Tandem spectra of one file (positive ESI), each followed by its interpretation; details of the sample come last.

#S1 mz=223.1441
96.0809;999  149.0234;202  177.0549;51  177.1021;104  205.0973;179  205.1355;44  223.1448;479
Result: Ion formula C12H19N2O2+; adduct and structure open. Confidence 0.98. Elutes at 1.8 min.
Assigned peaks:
223.1448: C12H19N2O2+ precursor
177.1021: C10H13N2O+ (C2H6O lost)
96.0809: C6H10N+

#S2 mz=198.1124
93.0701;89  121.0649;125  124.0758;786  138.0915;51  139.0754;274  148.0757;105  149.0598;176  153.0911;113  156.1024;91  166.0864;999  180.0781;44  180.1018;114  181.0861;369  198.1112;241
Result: Ion formula C10H16NO3+; adduct and structure open. Confidence 1.00. Elutes at 1.9 min.
Assigned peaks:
198.1112: C10H16NO3+ precursor
181.0861: C10H13O3+ (NH3 lost)
180.1018: C10H14NO2+ (H2O lost)
166.0864: C9H12NO2+ (CH4O lost)
156.1024: C8H14NO2+ (C2H2O lost)
153.0911: C9H13O2+ (CH3NO lost)
149.0598: C9H9O2+ (CH7NO lost)
148.0757: C9H10NO+ (CH6O2 lost)
139.0754: C8H11O2+ (C2H5NO lost)
138.0915: C8H12NO+ (C2H4O2 lost)
124.0758: C7H10NO+ (C3H6O2 lost)
121.0649: C8H9O+ (C2H7NO2 lost)
93.0701: C7H9+

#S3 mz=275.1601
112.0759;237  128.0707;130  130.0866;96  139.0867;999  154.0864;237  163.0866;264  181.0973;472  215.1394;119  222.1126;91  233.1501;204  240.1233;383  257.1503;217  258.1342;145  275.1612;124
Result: Ion formula C12H23N2O5+; adduct and structure open. Confidence 0.95. Elutes at 1.9 min.
Assigned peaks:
275.1612: C12H23N2O5+ precursor
258.1342: C12H20NO5+ (NH3 lost)
257.1503: C12H21N2O4+ (H2O lost)
240.1233: C12H18NO4+ (H2O + NH3 lost)
233.1501: C10H21N2O4+ (C2H2O lost)
222.1126: C12H16NO3+ (2 H2O + NH3 lost)
215.1394: C10H19N2O3+ (C2H4O2 lost)
181.0973: C9H13N2O2+ (C3H10O3 lost)
163.0866: C9H11N2O+
154.0864: C8H12NO2+
139.0867: C7H11N2O+
130.0866: C6H12NO2+
128.0707: C6H10NO2+
112.0759: C6H10NO+

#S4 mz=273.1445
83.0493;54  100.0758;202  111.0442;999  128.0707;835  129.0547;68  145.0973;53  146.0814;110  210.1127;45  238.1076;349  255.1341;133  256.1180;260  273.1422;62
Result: C12H21N2O5+; most likely C12H20N2O5 as [M+H]+. No structure assigned. Confidence 0.90. Elutes at 2.0 min.
Assigned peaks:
273.1422: C12H21N2O5+ precursor
256.1180: C12H18NO5+ (NH3 lost)
255.1341: C12H19N2O4+ (H2O lost)
238.1076: C12H16NO4+ (H2O + NH3 lost)
210.1127: C11H16NO3+ (CH5NO2 lost)
146.0814: C6H12NO3+
145.0973: C6H13N2O2+
129.0547: C6H9O3+
128.0707: C6H10NO2+
111.0442: C6H7O2+
100.0758: C5H10NO+
83.0493: C5H7O+

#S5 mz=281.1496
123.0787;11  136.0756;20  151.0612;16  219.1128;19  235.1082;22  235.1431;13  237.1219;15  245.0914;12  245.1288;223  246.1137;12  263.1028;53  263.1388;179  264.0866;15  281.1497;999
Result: Ion formula C14H21N2O4+; adduct and structure open. Confidence 0.99. Elutes at 2.0 min.
Assigned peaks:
281.1497: C14H21N2O4+ precursor
263.1388: C14H19N2O3+ (H2O lost)
245.1288: C14H17N2O2+ (2 H2O lost)
235.1082: C12H15N2O3+ (C2H6O lost)
219.1128: C12H15N2O2+ (C2H6O2 lost)
136.0756: C8H10NO+
Possible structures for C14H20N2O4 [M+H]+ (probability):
NCCCC(NC(Cc1ccccc1)C(=O)O)C(=O)O, p=15%
2,5-bis(propylamino)terephthalic acid, CCCNc1cc(C(=O)O)c(NCCC)cc1C(=O)O, p=9%
not listed, p=76%

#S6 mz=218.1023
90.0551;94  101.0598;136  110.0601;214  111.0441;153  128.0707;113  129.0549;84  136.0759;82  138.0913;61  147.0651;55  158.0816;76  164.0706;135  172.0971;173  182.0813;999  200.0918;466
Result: C9H16NO5+; most likely C9H15NO5 as [M+H]+. No structure assigned. Confidence 0.95. Elutes at 2.0 min.
Assigned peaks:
200.0918: C9H14NO4+ (H2O lost)
182.0813: C9H12NO3+ (2 H2O lost)
172.0971: C8H14NO3+ (CH2O2 lost)
164.0706: C9H10NO2+ (3 H2O lost)
158.0816: C7H12NO3+ (C2H4O2 lost)
147.0651: C6H11O4+ (C3H5NO lost)
138.0913: C8H12NO+ (CH4O4 lost)
136.0759: C8H10NO+ (CH6O4 lost)
129.0549: C6H9O3+ (C3H7NO2 lost)
128.0707: C6H10NO2+ (C3H6O3 lost)
111.0441: C6H7O2+
110.0601: C6H8NO+
101.0598: C5H9O2+
90.0551: C3H8NO2+

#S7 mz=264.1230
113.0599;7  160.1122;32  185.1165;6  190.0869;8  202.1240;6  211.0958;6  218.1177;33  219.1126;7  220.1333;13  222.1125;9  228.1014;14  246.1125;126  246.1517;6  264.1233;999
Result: C14H18NO4+; most likely C14H17NO4 as [M+H]+. No structure assigned. Confidence 0.72. Elutes at 2.0 min.
Assigned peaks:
264.1233: C14H18NO4+ precursor
246.1125: C14H16NO3+ (H2O lost)
228.1014: C14H14NO2+ (2 H2O lost)
222.1125: C12H16NO3+ (C2H2O lost)
220.1333: C13H18NO2+ (CO2 lost)
218.1177: C13H16NO2+ (CH2O2 lost)
211.0958: C11H15O4+ (C3H3N lost)
190.0869: C11H12NO2+ (C3H6O2 lost)
160.1122: C11H14N+
113.0599: C6H9O2+

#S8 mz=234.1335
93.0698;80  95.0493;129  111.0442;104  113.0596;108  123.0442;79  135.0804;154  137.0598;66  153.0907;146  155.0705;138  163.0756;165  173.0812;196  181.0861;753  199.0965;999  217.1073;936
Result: C10H20NO5+; most likely C10H16O5 as [M+NH4]+. No structure assigned. Confidence 0.98. Elutes at 2.1 min.
Assigned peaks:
217.1073: C10H17O5+ (NH3 lost)
199.0965: C10H15O4+ (H2O + NH3 lost)
181.0861: C10H13O3+ (2 H2O + NH3 lost)
173.0812: C8H13O4+ (C2H7NO lost)
163.0756: C10H11O2+ (H9NO3 lost)
155.0705: C8H11O3+ (C2H9NO2 lost)
153.0907: C9H13O2+ (CH7NO3 lost)
137.0598: C8H9O2+ (C2H11NO3 lost)
135.0804: C9H11O+ (CH9NO4 lost)
123.0442: C7H7O2+
113.0596: C6H9O2+
111.0442: C6H7O2+
95.0493: C6H7O+
93.0698: C7H9+

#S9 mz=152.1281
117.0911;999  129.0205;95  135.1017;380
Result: C6H18NO3+; most likely C6H14O3 as [M+NH4]+. No structure assigned. Confidence 0.97. Elutes at 2.1 min.
Assigned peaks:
135.1017: C6H15O3+ (NH3 lost)
117.0911: C6H13O2+ (H2O + NH3 lost)
Possible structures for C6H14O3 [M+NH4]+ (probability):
Trimethylolpropane, CCC(CO)(CO)CO, p=25%
1,1'-oxydi-2-propanol, CC(O)COCC(C)O, p=13%
3-(3-hydroxypropoxy)propan-1-ol, OCCCOCCCO, p=3%
not listed, p=59%

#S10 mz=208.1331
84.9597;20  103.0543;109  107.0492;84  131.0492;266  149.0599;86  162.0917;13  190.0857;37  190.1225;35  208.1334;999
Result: Ion formula C12H18NO2+; adduct and structure open. Confidence 1.00. Elutes at 2.1 min.
Assigned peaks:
208.1334: C12H18NO2+ precursor
190.1225: C12H16NO+ (H2O lost)
162.0917: C10H12NO+ (C2H6O lost)
149.0599: C9H9O2+ (C3H9N lost)
131.0492: C9H7O+ (C3H11NO lost)
107.0492: C7H7O+
103.0543: C8H7+

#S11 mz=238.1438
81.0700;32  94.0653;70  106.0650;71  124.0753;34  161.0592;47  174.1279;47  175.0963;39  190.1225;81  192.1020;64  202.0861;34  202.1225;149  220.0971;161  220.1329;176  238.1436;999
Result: Ion formula C13H20NO3+; adduct and structure open. Confidence 1.00. Elutes at 2.1 min.
Assigned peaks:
238.1436: C13H20NO3+ precursor
220.1329: C13H18NO2+ (H2O lost)
202.1225: C13H16NO+ (2 H2O lost)
192.1020: C11H14NO2+ (C2H6O lost)
190.1225: C12H16NO+ (CH4O2 lost)
174.1279: C12H16N+ (CH2O2 + H2O lost)
161.0592: C10H9O2+ (C3H11NO lost)
124.0753: C7H10NO+
106.0650: C7H8N+
94.0653: C6H8N+
81.0700: C6H9+

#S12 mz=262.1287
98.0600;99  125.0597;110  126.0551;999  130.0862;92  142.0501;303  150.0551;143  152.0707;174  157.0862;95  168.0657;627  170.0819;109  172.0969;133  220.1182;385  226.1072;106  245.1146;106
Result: Ion formula C11H20NO6+; adduct and structure open. Confidence 1.00. Elutes at 2.1 min.
Assigned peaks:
226.1072: C11H16NO4+ (2 H2O lost)
220.1182: C9H18NO5+ (C2H2O lost)
172.0969: C8H14NO3+ (C3H6O3 lost)
170.0819: C8H12NO3+ (C3H8O3 lost)
168.0657: C8H10NO3+ (C3H10O3 lost)
157.0862: C8H13O3+
152.0707: C8H10NO2+
150.0551: C8H8NO2+
142.0501: C6H8NO3+
130.0862: C6H12NO2+
126.0551: C6H8NO2+
125.0597: C7H9O2+
98.0600: C5H8NO+

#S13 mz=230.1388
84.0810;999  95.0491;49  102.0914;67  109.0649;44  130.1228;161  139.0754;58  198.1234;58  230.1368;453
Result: C11H20NO4+; most likely C11H19NO4 as [M+H]+. No structure assigned. Confidence 0.90. Elutes at 2.1 min.
Assigned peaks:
230.1368: C11H20NO4+ precursor
139.0754: C8H11O2+ (C3H9NO2 lost)
130.1228: C7H16NO+
109.0649: C7H9O+
102.0914: C5H12NO+
95.0491: C6H7O+
84.0810: C5H10N+

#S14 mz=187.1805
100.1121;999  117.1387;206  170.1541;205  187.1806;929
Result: C10H23N2O+; most likely C10H22N2O as [M+H]+. No structure assigned. Confidence 0.98. Elutes at 2.2 min.
Assigned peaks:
187.1806: C10H23N2O+ precursor
170.1541: C10H20NO+ (NH3 lost)
117.1387: C6H17N2+ (C4H6O lost)
100.1121: C6H14N+ (C4H9NO lost)
Possible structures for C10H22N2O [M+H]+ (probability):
N-(6-aminohexyl)butanamide, CCCC(=O)NCCCCCCN (in silico), p=17%
not listed, p=83%

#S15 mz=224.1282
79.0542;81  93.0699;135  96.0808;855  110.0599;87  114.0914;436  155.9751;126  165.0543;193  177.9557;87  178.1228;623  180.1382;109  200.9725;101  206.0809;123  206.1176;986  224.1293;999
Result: Ion formula C12H18NO3+; adduct and structure open. Confidence 1.00. Elutes at 2.2 min.
Assigned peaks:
224.1293: C12H18NO3+ precursor
206.1176: C12H16NO2+ (H2O lost)
180.1382: C11H18NO+ (CO2 lost)
178.1228: C11H16NO+ (CH2O2 lost)
165.0543: C9H9O3+ (C3H9N lost)
114.0914: C6H12NO+
110.0599: C6H8NO+
96.0808: C6H10N+
93.0699: C7H9+
79.0542: C6H7+

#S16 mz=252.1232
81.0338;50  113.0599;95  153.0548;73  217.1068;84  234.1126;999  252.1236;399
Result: C13H18NO4+; most likely C13H17NO4 as [M+H]+. No structure assigned. Confidence 0.92. Elutes at 2.2 min.
Assigned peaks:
252.1236: C13H18NO4+ precursor
234.1126: C13H16NO3+ (H2O lost)
153.0548: C8H9O3+ (C5H9NO lost)
113.0599: C6H9O2+
81.0338: C5H5O+

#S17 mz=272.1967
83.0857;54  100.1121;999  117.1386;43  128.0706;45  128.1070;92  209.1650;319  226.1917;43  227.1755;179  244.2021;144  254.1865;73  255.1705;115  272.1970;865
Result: C13H26N3O3+; most likely C13H25N3O3 as [M+H]+. No structure assigned. Confidence 0.80. Elutes at 2.2 min.
Assigned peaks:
272.1970: C13H26N3O3+ precursor
255.1705: C13H23N2O3+ (NH3 lost)
254.1865: C13H24N3O2+ (H2O lost)
244.2021: C12H26N3O2+ (CO lost)
227.1755: C12H23N2O2+ (CH3NO lost)
226.1917: C12H24N3O+ (CH2O2 lost)
209.1650: C12H21N2O+ (CH5NO2 lost)
128.1070: C7H14NO+
128.0706: C6H10NO2+
117.1386: C6H17N2+
100.1121: C6H14N+
83.0857: C6H11+

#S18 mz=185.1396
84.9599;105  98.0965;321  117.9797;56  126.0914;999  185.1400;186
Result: Ion formula C8H17N4O+; adduct and structure open. Confidence 0.97. Elutes at 2.2 min.
Assigned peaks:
185.1400: C8H17N4O+ precursor
126.0914: C7H12NO+ (CH5N3 lost)
98.0965: C6H12N+ (C2H5N3O lost)

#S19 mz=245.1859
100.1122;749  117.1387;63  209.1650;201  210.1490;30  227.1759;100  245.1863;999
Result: C12H25N2O3+; most likely C12H24N2O3 as [M+H]+. No structure assigned. Confidence 0.99. Elutes at 2.2 min.
Assigned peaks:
245.1863: C12H25N2O3+ precursor
227.1759: C12H23N2O2+ (H2O lost)
210.1490: C12H20NO2+ (H2O + NH3 lost)
209.1650: C12H21N2O+ (2 H2O lost)
117.1387: C6H17N2+
100.1122: C6H14N+
Possible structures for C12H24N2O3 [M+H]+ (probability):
6-(6-aminohexylamino)-6-oxohexanoic acid, NCCCCCCNC(=O)CCCCC(=O)O (in silico), p=22%
not listed, p=78%

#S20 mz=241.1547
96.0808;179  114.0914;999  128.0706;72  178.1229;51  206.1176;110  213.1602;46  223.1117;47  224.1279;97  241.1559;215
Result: Ion formula C12H21N2O3+; adduct and structure open. Confidence 0.99. Elutes at 2.2 min.
Assigned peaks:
241.1559: C12H21N2O3+ precursor
224.1279: C12H18NO3+ (NH3 lost)
213.1602: C11H21N2O2+ (CO lost)
206.1176: C12H16NO2+ (H2O + NH3 lost)
178.1229: C11H16NO+ (CH5NO2 lost)
128.0706: C6H10NO2+
114.0914: C6H12NO+
96.0808: C6H10N+

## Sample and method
Source given for the study: environmental samples
MS platform: Q Exactive
Material: reef water dissolved organic matter
Setting: coral reef
Project: Moorea2021 Diel PearlJam Recharge
